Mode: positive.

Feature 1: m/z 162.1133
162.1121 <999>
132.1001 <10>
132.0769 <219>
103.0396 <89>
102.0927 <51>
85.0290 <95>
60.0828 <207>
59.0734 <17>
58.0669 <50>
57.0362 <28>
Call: Assigned ions: 103.0396 C4H7O3+, 85.0290 C4H5O2+. The ion is C7H16NO3+. Class: Organonitrogen compounds. RT 0.3 min.

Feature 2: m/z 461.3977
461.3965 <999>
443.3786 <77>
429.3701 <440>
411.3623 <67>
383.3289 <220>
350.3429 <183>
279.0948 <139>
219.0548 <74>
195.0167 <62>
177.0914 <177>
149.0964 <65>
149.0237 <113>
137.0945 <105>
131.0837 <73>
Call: The ion is C30H53O3+. RT 5.2 min.
Chance of each structure for C30H52O3 [M+H]+: Schleicherastatin 1, CCC(CC(O)C(C)C1CCC2C3C(OC)C=C4CC(O)CCC4(C)C3CCC12C)C(C)C, p=19% | COC1Cc2c(C)c(O)c(C)c(C)c2OC1(C)CCCC(C)CCCC(C)CCCC(C)C, p=6% | COCc1c(C)c(C)c(O)c2c1OC(C)(CCCC(C)CCCC(C)CCCC(C)C)CC2, p=5% | something else, p=70%

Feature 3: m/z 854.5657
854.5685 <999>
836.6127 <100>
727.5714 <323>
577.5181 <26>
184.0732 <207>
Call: phosphatidylcholine; PC 42:10; C50H80NO8P; [M+H]+. RT 5.8 min.

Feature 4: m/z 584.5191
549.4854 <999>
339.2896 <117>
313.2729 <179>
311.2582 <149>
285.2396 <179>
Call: Assigned ions: 549.4854 C35H65O4+, 313.2729 C19H37O3+, 311.2582 C19H35O3+. C35H70NO5+; most likely C35H66O5 as [M+NH4]+. No structure assigned. Class: Glycerolipids. RT 7.5 min.

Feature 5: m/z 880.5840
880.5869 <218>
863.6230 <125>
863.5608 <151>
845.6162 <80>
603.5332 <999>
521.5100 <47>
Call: C45H87NO13P+; most likely C45H83O13P as [M+NH4]+. No structure assigned. Class: Glycerophospholipids. RT 5.9 min.

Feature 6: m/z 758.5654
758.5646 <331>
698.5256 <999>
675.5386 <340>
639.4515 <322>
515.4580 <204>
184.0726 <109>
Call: Fragment formulas: 515.4580 C31H64O3P+, 184.0726 C5H15NO4P+. Lipid PC 34:2 (C42H80NO8P, [M+H]+); chains and positions are not fixed. RT 5.2 min.

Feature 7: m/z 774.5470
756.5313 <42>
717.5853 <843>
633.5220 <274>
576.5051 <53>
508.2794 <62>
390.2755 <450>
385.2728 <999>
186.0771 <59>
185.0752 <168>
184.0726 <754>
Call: The ion is C45H77NO7P+. Class: Glycerophospholipids. RT 6.7 min.

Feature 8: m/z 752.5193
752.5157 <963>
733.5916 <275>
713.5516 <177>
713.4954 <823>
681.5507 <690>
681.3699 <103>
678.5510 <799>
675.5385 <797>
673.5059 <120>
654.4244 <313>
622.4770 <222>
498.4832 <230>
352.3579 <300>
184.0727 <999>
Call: PC 34:5, C42H74NO8P, [M+H]+; phosphatidylcholine by its class-specific fragments. RT 5.2 min.

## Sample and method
Run type: pooled QC
Title: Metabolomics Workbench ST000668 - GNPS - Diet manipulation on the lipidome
